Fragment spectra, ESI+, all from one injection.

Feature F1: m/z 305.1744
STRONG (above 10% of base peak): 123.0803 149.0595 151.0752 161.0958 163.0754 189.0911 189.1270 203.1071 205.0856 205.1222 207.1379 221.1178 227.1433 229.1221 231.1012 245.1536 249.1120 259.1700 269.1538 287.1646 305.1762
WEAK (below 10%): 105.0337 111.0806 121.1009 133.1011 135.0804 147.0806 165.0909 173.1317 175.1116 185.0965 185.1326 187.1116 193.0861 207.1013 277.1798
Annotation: No annotation. tR 11.9 min.

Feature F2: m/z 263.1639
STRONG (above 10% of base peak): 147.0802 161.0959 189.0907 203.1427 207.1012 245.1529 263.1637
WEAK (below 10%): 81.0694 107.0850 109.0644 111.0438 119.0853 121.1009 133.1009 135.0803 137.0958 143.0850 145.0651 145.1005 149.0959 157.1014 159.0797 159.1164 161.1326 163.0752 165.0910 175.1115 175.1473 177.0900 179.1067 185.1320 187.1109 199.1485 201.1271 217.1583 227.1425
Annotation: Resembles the [M+H]+ spectrum of Terrecyclic Acid (C=C1C(=O)CC2C3CCC(C(=O)O)C12CC3(C)C, m/z 249.1485); the precursor differs by +CH2. So [M+H]+ of C16H22O3. The formula is firmer than the structure. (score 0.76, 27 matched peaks). tR 11.9 min.
Peaks: m/z 263.1637 precursor | m/z 245.1529 C16H21O2+ (H2O lost) | m/z 227.1425 C16H19O+ (2 H2O lost) | m/z 217.1583 C15H21O+ (CH2O2 lost) | m/z 207.1012 C12H15O3+ (C4H8 lost) | m/z 203.1427 C14H19O+ (C2H4O2 lost) | m/z 199.1485 C15H19+ (CH2O2 + H2O lost) | m/z 189.0907 C12H13O2+ (C4H10O lost) | m/z 187.1109 C13H15O+ (C3H8O2 lost) | m/z 185.1320 C14H17+ (C2H6O3 lost) | m/z 179.1067 C11H15O2+ (C5H8O lost) | m/z 177.0900 C11H13O2+ (C5H10O lost) | m/z 175.1473 C13H19+ (C3H4O3 lost) | m/z 175.1115 C12H15O+ (C4H8O2 lost) | m/z 165.0910 C10H13O2+ (C6H10O lost) | m/z 161.1326 C12H17+ | m/z 161.0959 C11H13O+ | m/z 159.1164 C12H15+ | m/z 157.1014 C12H13+ | m/z 147.0802 C10H11O+ | m/z 145.1005 C11H13+ | m/z 143.0850 C11H11+ | m/z 137.0958 C9H13O+ | m/z 133.1009 C10H13+ | m/z 121.1009 C9H13+ | m/z 119.0853 C9H11+ | m/z 109.0644 C7H9O+ | m/z 107.0850 C8H11+

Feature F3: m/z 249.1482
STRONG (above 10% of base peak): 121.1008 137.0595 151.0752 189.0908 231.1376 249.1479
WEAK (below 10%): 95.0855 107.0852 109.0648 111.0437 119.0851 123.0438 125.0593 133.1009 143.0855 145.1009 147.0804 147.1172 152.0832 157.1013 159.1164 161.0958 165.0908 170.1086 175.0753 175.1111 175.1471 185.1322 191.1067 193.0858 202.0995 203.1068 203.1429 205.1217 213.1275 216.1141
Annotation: Likely formula C15H20O3 ([M+H]+, ion C15H21O3+). tR 12.2 min.
Peaks: m/z 249.1479 precursor | m/z 231.1376 C15H19O2+ (H2O lost) | m/z 213.1275 C15H17O+ (2 H2O lost) | m/z 205.1217 C13H17O2+ (C2H4O lost) | m/z 203.1429 C14H19O+ (CH2O2 lost) | m/z 203.1068 C13H15O2+ (C2H6O lost) | m/z 189.0908 C12H13O2+ (C3H8O lost) | m/z 185.1322 C14H17+ (CH2O2 + H2O lost) | m/z 175.1111 C12H15O+ (C3H6O2 lost) | m/z 175.0753 C11H11O2+ (C4H10O lost) | m/z 161.0958 C11H13O+ (C4H8O2 lost) | m/z 151.0752 C9H11O2+ (C6H10O lost) | m/z 137.0595 C8H9O2+ | m/z 123.0438 C7H7O2+ | m/z 121.1008 C9H13+ | m/z 111.0437 C6H7O2+ | m/z 107.0852 C8H11+

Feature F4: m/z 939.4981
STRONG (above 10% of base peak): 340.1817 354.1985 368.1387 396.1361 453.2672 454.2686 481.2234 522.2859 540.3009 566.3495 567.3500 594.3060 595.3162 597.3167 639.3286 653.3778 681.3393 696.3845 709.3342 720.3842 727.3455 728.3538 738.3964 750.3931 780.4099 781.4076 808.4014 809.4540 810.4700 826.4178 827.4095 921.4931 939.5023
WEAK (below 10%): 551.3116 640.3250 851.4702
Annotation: Unknown. tR 12.3 min.

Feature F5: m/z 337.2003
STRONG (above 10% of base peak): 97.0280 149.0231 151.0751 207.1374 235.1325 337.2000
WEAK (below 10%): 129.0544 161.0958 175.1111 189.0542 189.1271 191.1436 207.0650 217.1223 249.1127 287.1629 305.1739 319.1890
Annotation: Ion formula C19H29O5+; adduct and structure open. tR 12.3 min.
Peaks: m/z 337.2000 precursor | m/z 305.1739 C18H25O4+ (CH4O lost) | m/z 235.1325 C14H19O3+ | m/z 207.1374 C13H19O2+ | m/z 207.0650 C11H11O4+ | m/z 189.1271 C13H17O+ | m/z 151.0751 C9H11O2+ | m/z 149.0231 C8H5O3+ | m/z 129.0544 C6H9O3+ | m/z 97.0280 C5H5O2+

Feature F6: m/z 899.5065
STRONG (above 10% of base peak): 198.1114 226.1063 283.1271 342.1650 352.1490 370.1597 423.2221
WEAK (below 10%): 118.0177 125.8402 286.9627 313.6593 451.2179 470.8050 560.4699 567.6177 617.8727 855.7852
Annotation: Unassigned. tR 12.4 min.

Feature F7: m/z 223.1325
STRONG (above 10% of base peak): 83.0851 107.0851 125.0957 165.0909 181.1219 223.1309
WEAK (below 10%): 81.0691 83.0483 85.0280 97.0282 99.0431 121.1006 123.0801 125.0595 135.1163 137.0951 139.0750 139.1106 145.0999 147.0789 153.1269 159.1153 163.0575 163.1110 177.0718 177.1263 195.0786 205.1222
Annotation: Ion formula C13H19O3+; adduct and structure open. tR 12.4 min.
Peaks: m/z 223.1309 precursor | m/z 205.1222 C13H17O2+ (H2O lost) | m/z 181.1219 C11H17O2+ (C2H2O lost) | m/z 165.0909 C10H13O2+ (C3H6O lost) | m/z 163.1110 C11H15O+ (C2H4O2 lost) | m/z 153.1269 C10H17O+ (C3H2O2 lost) | m/z 139.0750 C8H11O2+ (C5H8O lost) | m/z 135.1163 C10H15+ (C3H4O3 lost) | m/z 125.0957 C8H13O+ (C5H6O2 lost) | m/z 123.0801 C8H11O+ | m/z 121.1006 C9H13+ | m/z 107.0851 C8H11+ | m/z 97.0282 C5H5O2+ | m/z 85.0280 C4H5O2+ | m/z 83.0851 C6H11+

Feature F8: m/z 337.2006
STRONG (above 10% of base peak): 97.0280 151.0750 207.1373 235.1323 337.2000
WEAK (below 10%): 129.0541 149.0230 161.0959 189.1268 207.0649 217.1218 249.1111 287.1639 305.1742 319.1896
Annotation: Ion formula C19H29O5+; adduct and structure open. tR 12.5 min.
Peaks: m/z 337.2000 precursor | m/z 305.1742 C18H25O4+ (CH4O lost) | m/z 235.1323 C14H19O3+ | m/z 207.1373 C13H19O2+ | m/z 189.1268 C13H17O+ | m/z 151.0750 C9H11O2+ | m/z 149.0230 C8H5O3+ | m/z 129.0541 C6H9O3+ | m/z 97.0280 C5H5O2+

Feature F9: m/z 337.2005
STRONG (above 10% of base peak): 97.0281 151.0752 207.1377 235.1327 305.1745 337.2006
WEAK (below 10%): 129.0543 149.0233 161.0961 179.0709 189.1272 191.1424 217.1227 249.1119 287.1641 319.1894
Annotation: Ion formula C19H29O5+; adduct and structure open. tR 12.5 min.
Peaks: m/z 337.2006 precursor | m/z 305.1745 C18H25O4+ (CH4O lost) | m/z 235.1327 C14H19O3+ | m/z 207.1377 C13H19O2+ | m/z 189.1272 C13H17O+ | m/z 151.0752 C9H11O2+ | m/z 129.0543 C6H9O3+ | m/z 97.0281 C5H5O2+

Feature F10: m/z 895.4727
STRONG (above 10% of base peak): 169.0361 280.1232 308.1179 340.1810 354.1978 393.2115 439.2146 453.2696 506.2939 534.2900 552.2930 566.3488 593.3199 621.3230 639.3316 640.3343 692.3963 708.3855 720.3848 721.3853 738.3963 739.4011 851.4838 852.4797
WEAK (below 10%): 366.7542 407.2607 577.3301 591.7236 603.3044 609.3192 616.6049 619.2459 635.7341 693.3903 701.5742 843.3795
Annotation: Not annotated. tR 12.6 min.

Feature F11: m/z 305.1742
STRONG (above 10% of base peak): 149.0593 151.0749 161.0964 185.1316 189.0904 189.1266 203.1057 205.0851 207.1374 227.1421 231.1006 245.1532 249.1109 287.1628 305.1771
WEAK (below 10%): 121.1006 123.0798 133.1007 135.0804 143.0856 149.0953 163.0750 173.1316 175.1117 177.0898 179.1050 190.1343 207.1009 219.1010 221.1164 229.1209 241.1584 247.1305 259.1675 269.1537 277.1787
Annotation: Ion formula C18H25O4+; adduct and structure open. tR 12.8 min.
Peaks: m/z 305.1771 precursor | m/z 287.1628 C18H23O3+ (H2O lost) | m/z 277.1787 C17H25O3+ (CO lost) | m/z 269.1537 C18H21O2+ (2 H2O lost) | m/z 249.1109 C14H17O4+ (C4H8 lost) | m/z 245.1532 C16H21O2+ (C2H4O2 lost) | m/z 241.1584 C17H21O+ (CH2O2 + H2O lost) | m/z 231.1006 C14H15O3+ (C4H10O lost) | m/z 229.1209 C15H17O2+ (C3H8O2 lost) | m/z 227.1421 C16H19O+ (C2H6O3 lost) | m/z 221.1164 C13H17O3+ (C5H8O lost) | m/z 219.1010 C13H15O3+ (C5H10O lost) | m/z 207.1374 C13H19O2+ (C5H6O2 lost) | m/z 207.1009 C12H15O3+ (C6H10O lost) | m/z 205.0851 C12H13O3+ | m/z 203.1057 C13H15O2+ | m/z 189.1266 C13H17O+ | m/z 189.0904 C12H13O2+ | m/z 185.1316 C14H17+ | m/z 177.0898 C11H13O2+ | m/z 175.1117 C12H15O+ | m/z 173.1316 C13H17+ | m/z 163.0750 C10H11O2+ | m/z 161.0964 C11H13O+ | m/z 151.0749 C9H11O2+ | m/z 149.0953 C10H13O+ | m/z 149.0593 C9H9O2+ | m/z 143.0856 C11H11+ | m/z 135.0804 C9H11O+ | m/z 133.1007 C10H13+ | m/z 123.0798 C8H11O+ | m/z 121.1006 C9H13+

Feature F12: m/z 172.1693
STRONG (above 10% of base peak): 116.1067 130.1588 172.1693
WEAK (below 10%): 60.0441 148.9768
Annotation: Likely formula C10H21NO ([M+H]+, ion C10H22NO+). Class: Carboxylic acids and derivatives. tR 13.1 min.
Ranked candidates for C10H21NO [M+H]+: N,N-Dibutylacetamide, CCCCN(CCCC)C(C)=O: 0.17 | other: 0.83
Peaks: m/z 172.1693 precursor | m/z 130.1588 C8H20N+ (C2H2O lost) | m/z 116.1067 C6H14NO+ (C4H8 lost) | m/z 60.0441 C2H6NO+

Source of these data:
Source given for the study: environmental samples
MS platform: Q Exactive
Preparation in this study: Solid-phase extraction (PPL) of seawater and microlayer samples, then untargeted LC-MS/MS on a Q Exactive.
Sample: setting: seaspray mesocosm; material: sea surface microlayer; extract: solid-phase extraction (PPL)
Dataset: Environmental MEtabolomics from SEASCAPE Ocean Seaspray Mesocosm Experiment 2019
